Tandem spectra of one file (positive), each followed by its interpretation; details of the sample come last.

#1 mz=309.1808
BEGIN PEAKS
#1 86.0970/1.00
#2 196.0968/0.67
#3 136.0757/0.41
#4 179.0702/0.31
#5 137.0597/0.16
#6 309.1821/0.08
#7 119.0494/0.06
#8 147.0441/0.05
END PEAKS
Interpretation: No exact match. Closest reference: Ile-Tyr, CCC(C)C(N)C(=O)NC(Cc1ccc(O)cc1)C(=O)O ([M+H]+ 295.1652), shifted by +14.0157 (+CH2). Formula C16H24N2O4, [M+H]+. Reads as one more CH2 (methylated form or homolog). The scaffold is a hypothesis. Retention 8.0 min.
Assigned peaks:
  309.1821: precursor
  196.0968: C10H14NO3+
  179.0702: C10H11O3+
  147.0441: C9H7O2+
  137.0597: C8H9O2+
  136.0757: C8H10NO+
  119.0494: C8H7O+
  86.0970: C5H12N+

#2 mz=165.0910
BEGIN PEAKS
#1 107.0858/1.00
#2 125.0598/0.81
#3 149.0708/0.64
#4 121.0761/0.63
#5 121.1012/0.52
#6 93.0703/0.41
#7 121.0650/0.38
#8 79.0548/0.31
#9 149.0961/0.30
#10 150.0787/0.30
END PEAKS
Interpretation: Ion C10H13O2+, likely [M+H]+ of C10H12O2; structure open. Estimated probability 0.90. Retention 8.0 min.
Assigned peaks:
  125.0598: C7H9O2+
  121.1012: C9H13+
  121.0650: C8H9O+
  107.0858: C8H11+
  93.0703: C7H9+
  79.0548: C6H7+
Structure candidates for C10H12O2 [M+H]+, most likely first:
  Benzyl propionate, CCC(=O)OCc1ccccc1 (0.24)
  3-Phenylpropyl formate, O=COCCCc1ccccc1 (0.08)
  CC1=C2CCC(C)C=C2OC1=O (0.06)
  not listed (0.62)

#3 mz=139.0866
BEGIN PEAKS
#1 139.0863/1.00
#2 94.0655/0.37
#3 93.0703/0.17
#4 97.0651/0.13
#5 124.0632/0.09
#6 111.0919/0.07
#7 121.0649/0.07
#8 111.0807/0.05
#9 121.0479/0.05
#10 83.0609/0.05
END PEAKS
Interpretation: Ion formula C7H11N2O+; adduct and structure open. Estimated probability 0.99. Retention 8.1 min.
Assigned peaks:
  139.0863: precursor
  124.0632: C6H8N2O+•
  111.0919: C6H11N2+
  97.0651: C6H9O+
  94.0655: C6H8N+
  83.0609: C4H7N2+

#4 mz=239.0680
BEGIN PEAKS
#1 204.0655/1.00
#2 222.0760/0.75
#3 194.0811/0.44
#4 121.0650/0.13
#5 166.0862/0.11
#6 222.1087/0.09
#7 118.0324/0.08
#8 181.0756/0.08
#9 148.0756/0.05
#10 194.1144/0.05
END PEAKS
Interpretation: No confident match or formula. Retention 8.0 min.

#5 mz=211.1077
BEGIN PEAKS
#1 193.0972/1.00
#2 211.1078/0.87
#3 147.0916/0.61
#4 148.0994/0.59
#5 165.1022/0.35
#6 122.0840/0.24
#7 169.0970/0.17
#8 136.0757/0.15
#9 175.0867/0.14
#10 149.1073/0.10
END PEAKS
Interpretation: Ion C10H15N2O3+, likely [M+H]+ of C10H14N2O3; structure open. Estimated probability 0.83. Retention 8.1 min.
Assigned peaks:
  211.1078: precursor
  193.0972: C10H13N2O2+
  175.0867: C10H11N2O+
  169.0970: C8H13N2O2+
  165.1022: C9H13N2O+
  149.1073: C9H13N2+
  148.0994: C9H12N2+•
  147.0916: C9H11N2+
  136.0757: C8H10NO+
  122.0840: C7H10N2+•

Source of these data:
Organism: Streptomyces sp. 11-1-2
Mass spectrometer: Q Exactive
Preparation in this study: Agar plate cultures extracted with ethyl acetate, dried, redissolved in methanol; Vanquish UHPLC, C18 column, water/acetonitrile with formic acid gradient, Q Exactive Orbitrap, mixed polarity mode.
Study design: Streptomyces sp. 11-1-2, a potato scab pathogen, was cultured on two nutrient-rich agar media to profile its specialized metabolites, including the phytotoxins nigericin and geldanamycin. Extracts from strain cultures were compared with medium-only controls.
Medium: yeast extract-malt extract-starch agar
Genotype: wild type
Material: agar culture ethyl acetate extract
Strain: 11-1-2
Time: 14 days
Dataset: Metabolomics of plant pathogen Streptomyces sp. 11-1-2
Tags: Streptomyces, Phytotoxin, Plant pathogen, metabolomics
